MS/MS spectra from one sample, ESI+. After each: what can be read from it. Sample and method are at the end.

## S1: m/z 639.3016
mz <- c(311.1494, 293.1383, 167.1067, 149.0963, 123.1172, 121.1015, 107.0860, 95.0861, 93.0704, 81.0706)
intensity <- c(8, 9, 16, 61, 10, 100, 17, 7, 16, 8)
assignment <- c("C16H23O6+", "C16H21O5+", NA, NA, "C9H15+", NA, "C8H11+", "C7H11+", "C7H9+", "C6H9+")
Composition C32H47O13+; not identified further. tR 5.4 min.

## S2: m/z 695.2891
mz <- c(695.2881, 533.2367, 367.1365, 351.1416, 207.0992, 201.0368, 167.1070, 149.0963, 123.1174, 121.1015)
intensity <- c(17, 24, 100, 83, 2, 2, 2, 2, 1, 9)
assignment <- c("C32H48NaO15+ (precursor)", "C26H38NaO10+", "C16H24NaO8+", "C16H24NaO7+", NA, NA, NA, NA, NA, NA)
Likely formula C32H48O15 ([M+Na]+, ion C32H48NaO15+). tR 5.4 min.

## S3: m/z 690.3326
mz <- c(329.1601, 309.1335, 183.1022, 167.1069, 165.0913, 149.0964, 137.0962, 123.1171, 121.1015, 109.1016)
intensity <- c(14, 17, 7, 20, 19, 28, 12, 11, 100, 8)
assignment <- c("C16H25O7+", "C16H21O6+", "C10H15O3+", NA, NA, NA, "C9H13O+", "C9H15+", NA, "C8H13+")
Likely formula C32H48O15 ([M+NH4]+, ion C32H52NO15+). tR 5.4 min.

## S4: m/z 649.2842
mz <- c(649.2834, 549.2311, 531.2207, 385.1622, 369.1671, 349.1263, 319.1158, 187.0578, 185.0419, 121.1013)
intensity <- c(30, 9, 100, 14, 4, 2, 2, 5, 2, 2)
assignment <- c("C31H46NaO13+ (precursor)", NA, NA, "C20H26NaO6+", NA, NA, NA, "C6H12NaO5+", NA, NA)
Likely formula C31H46O13 ([M+Na]+, ion C31H46NaO13+). tR 5.4 min.

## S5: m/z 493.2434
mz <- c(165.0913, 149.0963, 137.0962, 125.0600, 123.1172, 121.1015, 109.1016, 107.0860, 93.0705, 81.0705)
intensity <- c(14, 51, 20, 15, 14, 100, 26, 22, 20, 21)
assignment <- c(NA, NA, "C9H13O+", "C7H9O2+", "C9H15+", NA, "C8H13+", "C8H11+", "C7H9+", "C6H9+")
Composition C26H37O9+; not identified further. tR 5.4 min.

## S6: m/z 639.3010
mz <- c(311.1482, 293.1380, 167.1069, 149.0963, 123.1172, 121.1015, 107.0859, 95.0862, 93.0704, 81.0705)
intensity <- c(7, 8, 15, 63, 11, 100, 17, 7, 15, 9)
assignment <- c("C16H23O6+", "C16H21O5+", NA, NA, "C9H15+", NA, "C8H11+", "C7H11+", "C7H9+", "C6H9+")
Composition C32H47O13+; not identified further. tR 5.4 min.

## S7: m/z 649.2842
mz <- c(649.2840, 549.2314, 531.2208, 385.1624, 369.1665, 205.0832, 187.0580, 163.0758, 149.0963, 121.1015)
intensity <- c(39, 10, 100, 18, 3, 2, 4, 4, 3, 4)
assignment <- c("C31H46NaO13+ (precursor)", NA, NA, "C20H26NaO6+", NA, NA, NA, NA, NA, NA)
Likely formula C31H46O13 ([M+Na]+, ion C31H46NaO13+). tR 5.4 min.

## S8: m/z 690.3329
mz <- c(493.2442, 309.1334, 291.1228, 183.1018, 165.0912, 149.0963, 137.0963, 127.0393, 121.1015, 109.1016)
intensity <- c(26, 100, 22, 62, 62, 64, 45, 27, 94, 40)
assignment <- c("C26H37O9+", "C16H21O6+", "C16H19O5+", "C10H15O3+", NA, NA, "C9H13O+", "C6H7O3+", NA, "C8H13+")
Likely formula C32H48O15 ([M+NH4]+, ion C32H52NO15+). tR 5.4 min.

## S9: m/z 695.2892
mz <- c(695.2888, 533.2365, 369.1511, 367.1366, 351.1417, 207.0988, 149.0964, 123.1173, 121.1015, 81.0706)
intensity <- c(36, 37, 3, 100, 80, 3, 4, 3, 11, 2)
assignment <- c("C32H48NaO15+ (precursor)", "C26H38NaO10+", NA, "C16H24NaO8+", "C16H24NaO7+", NA, NA, NA, NA, NA)
Likely formula C32H48O15 ([M+Na]+, ion C32H48NaO15+). tR 5.4 min.

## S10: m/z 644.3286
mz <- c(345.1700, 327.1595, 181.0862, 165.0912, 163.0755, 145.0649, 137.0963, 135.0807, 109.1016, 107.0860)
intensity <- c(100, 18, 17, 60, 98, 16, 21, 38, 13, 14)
assignment <- c("C20H25O5+", "C20H23O4+", "C10H13O3+", NA, NA, "C10H9O+", "C9H13O+", NA, "C8H13+", "C8H11+")
Likely formula C31H46O13 ([M+NH4]+, ion C31H50NO13+). tR 5.4 min.

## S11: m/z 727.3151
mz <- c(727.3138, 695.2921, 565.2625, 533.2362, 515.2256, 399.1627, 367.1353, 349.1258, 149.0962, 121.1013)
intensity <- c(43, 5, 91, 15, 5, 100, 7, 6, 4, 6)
assignment <- c("C33H52NaO16+ (precursor)", "C32H48NaO15+ loss of CH4O", "C27H42NaO11+", "C26H38NaO10+", "C26H36NaO9+", "C17H28NaO9+", "C16H24NaO8+", "C16H22NaO7+", NA, NA)
Likely formula C33H52O16 ([M+Na]+, ion C33H52NaO16+). tR 5.4 min.

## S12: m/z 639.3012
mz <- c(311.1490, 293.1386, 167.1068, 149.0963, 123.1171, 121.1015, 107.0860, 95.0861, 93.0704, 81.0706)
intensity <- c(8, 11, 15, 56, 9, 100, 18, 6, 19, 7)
assignment <- c("C16H23O6+", "C16H21O5+", NA, NA, "C9H15+", NA, "C8H11+", "C7H11+", "C7H9+", "C6H9+")
Composition C32H47O13+; not identified further. tR 5.4 min.

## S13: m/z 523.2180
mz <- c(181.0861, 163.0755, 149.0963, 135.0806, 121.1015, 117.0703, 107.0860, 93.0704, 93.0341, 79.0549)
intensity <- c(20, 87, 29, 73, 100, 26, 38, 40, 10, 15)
assignment <- c("C10H13O3+", NA, NA, NA, NA, "C9H9+", "C8H11+", "C7H9+", "C6H5O+", "C6H7+")
Composition C26H35O11+; not identified further. tR 5.4 min.

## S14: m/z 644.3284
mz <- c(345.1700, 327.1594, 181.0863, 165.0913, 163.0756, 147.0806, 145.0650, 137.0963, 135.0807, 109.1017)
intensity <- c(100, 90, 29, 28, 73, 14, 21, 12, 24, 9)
assignment <- c("C20H25O5+", "C20H23O4+", "C10H13O3+", NA, NA, NA, "C10H9O+", "C9H13O+", NA, "C8H13+")
Likely formula C31H46O13 ([M+NH4]+, ion C31H50NO13+). tR 5.4 min.

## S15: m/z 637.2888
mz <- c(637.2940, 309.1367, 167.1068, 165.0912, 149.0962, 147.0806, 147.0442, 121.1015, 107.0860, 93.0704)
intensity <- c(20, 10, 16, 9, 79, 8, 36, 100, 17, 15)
assignment <- c(NA, NA, NA, NA, NA, NA, "C9H7O2+", NA, "C8H11+", "C7H9+")
Composition C32H45O13+; not identified further. tR 5.4 min.

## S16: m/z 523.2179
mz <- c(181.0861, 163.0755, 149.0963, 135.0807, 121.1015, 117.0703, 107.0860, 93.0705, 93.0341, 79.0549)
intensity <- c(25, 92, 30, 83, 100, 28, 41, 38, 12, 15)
assignment <- c("C10H13O3+", NA, NA, NA, NA, "C9H9+", "C8H11+", "C7H9+", "C6H5O+", "C6H7+")
Composition C26H35O11+; not identified further. tR 5.4 min.

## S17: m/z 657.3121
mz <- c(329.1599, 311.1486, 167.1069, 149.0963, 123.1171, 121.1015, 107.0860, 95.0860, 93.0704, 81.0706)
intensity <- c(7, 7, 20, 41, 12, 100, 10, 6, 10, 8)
assignment <- c("C16H25O7+", "C16H23O6+", NA, NA, "C9H15+", NA, "C8H11+", "C7H11+", "C7H9+", "C6H9+")
Composition C32H49O14+; not identified further. tR 5.4 min.

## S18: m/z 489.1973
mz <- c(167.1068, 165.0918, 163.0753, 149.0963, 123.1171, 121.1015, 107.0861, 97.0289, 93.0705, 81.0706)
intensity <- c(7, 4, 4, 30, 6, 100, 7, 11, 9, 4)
assignment <- c(NA, NA, NA, NA, "C9H15+", NA, "C8H11+", "C5H5O2+", "C7H9+", "C6H9+")
Composition C22H33O12+; not identified further. tR 5.4 min.

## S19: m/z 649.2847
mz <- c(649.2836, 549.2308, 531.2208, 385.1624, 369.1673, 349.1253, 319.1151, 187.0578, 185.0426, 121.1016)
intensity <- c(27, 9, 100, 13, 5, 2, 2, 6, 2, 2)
assignment <- c("C31H46NaO13+ (precursor)", NA, NA, "C20H26NaO6+", "C20H26NaO5+", NA, NA, "C6H12NaO5+", NA, NA)
Likely formula C31H46O13 ([M+Na]+, ion C31H46NaO13+). tR 5.4 min.

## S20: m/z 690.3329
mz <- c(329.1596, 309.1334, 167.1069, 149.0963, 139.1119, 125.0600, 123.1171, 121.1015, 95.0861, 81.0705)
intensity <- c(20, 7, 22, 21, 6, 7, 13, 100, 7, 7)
assignment <- c("C16H25O7+", "C16H21O6+", NA, NA, "C9H15O+", "C7H9O2+", "C9H15+", NA, "C7H11+", "C6H9+")
Likely formula C32H48O15 ([M+NH4]+, ion C32H52NO15+). tR 5.4 min.

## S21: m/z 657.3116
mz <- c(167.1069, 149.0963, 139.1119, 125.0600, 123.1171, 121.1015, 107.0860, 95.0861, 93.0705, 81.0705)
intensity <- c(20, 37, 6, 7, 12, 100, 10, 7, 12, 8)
assignment <- c(NA, NA, "C9H15O+", "C7H9O2+", "C9H15+", NA, "C8H11+", "C7H11+", "C7H9+", "C6H9+")
Composition C32H49O14+; not identified further. tR 5.4 min.

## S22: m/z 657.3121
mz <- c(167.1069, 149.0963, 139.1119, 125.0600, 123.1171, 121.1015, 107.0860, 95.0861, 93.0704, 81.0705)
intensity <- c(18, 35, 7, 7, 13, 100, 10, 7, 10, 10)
assignment <- c(NA, NA, "C9H15O+", "C7H9O2+", "C9H15+", NA, "C8H11+", "C7H11+", "C7H9+", "C6H9+")
Composition C32H49O14+; not identified further. tR 5.4 min.

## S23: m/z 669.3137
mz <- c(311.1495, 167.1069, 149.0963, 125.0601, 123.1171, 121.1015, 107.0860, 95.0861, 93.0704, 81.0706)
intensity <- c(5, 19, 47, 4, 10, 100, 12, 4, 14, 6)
assignment <- c("C16H23O6+", NA, NA, "C7H9O2+", "C9H15+", NA, "C8H11+", "C7H11+", "C7H9+", "C6H9+")
Composition C33H49O14+; not identified further. tR 5.4 min.

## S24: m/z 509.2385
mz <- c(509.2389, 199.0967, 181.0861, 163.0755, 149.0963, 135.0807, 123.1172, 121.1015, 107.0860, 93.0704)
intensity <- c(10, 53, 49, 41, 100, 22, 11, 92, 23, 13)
assignment <- c("C26H37O10+ (precursor)", "C10H15O4+", "C10H13O3+", NA, NA, NA, "C9H15+", NA, "C8H11+", "C7H9+")
Composition C26H37O10+; not identified further. tR 5.4 min.

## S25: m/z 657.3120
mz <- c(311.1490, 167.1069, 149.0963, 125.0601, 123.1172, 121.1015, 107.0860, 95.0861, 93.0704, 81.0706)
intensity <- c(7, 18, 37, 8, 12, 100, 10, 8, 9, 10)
assignment <- c("C16H23O6+", NA, NA, "C7H9O2+", "C9H15+", NA, "C8H11+", "C7H11+", "C7H9+", "C6H9+")
Composition C32H49O14+; not identified further. tR 5.4 min.

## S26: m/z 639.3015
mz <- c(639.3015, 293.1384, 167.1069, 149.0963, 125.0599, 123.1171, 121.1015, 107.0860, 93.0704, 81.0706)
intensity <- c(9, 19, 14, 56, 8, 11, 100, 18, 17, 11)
assignment <- c("C32H47O13+ (precursor)", "C16H21O5+", NA, NA, "C7H9O2+", "C9H15+", NA, "C8H11+", "C7H9+", "C6H9+")
Composition C32H47O13+; not identified further. tR 5.4 min.

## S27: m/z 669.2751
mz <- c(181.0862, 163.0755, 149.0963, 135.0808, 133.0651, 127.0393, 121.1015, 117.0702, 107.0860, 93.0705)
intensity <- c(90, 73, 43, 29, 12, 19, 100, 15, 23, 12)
assignment <- c("C10H13O3+", NA, NA, NA, "C9H9O+", "C6H7O3+", NA, "C9H9+", "C8H11+", "C7H9+")
Composition C32H45O15+; not identified further. tR 5.4 min.

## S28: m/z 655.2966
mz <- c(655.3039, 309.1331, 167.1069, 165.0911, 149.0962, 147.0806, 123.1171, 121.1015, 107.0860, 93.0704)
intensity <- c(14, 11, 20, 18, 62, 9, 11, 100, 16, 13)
assignment <- c("C32H47O14+ (precursor)", "C16H21O6+", NA, NA, NA, NA, "C9H15+", NA, "C8H11+", "C7H9+")
Likely formula C32H46O14 ([M+H]+, ion C32H47O14+). tR 5.4 min.

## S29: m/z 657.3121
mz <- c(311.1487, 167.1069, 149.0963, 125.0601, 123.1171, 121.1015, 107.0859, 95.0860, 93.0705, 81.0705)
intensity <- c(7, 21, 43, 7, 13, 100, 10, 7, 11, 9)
assignment <- c("C16H23O6+", NA, NA, "C7H9O2+", "C9H15+", NA, "C8H11+", "C7H11+", "C7H9+", "C6H9+")
Composition C32H49O14+; not identified further. tR 5.4 min.

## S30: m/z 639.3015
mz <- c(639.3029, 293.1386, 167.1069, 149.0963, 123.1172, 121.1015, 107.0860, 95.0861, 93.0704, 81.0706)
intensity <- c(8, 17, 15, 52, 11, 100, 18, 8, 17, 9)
assignment <- c("C32H47O13+ (precursor)", "C16H21O5+", NA, NA, "C9H15+", NA, "C8H11+", "C7H11+", "C7H9+", "C6H9+")
Composition C32H47O13+; not identified further. tR 5.4 min.

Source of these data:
Species: Penstemon hirsutus
Acquired on: Orbitrap Fusion
Sample: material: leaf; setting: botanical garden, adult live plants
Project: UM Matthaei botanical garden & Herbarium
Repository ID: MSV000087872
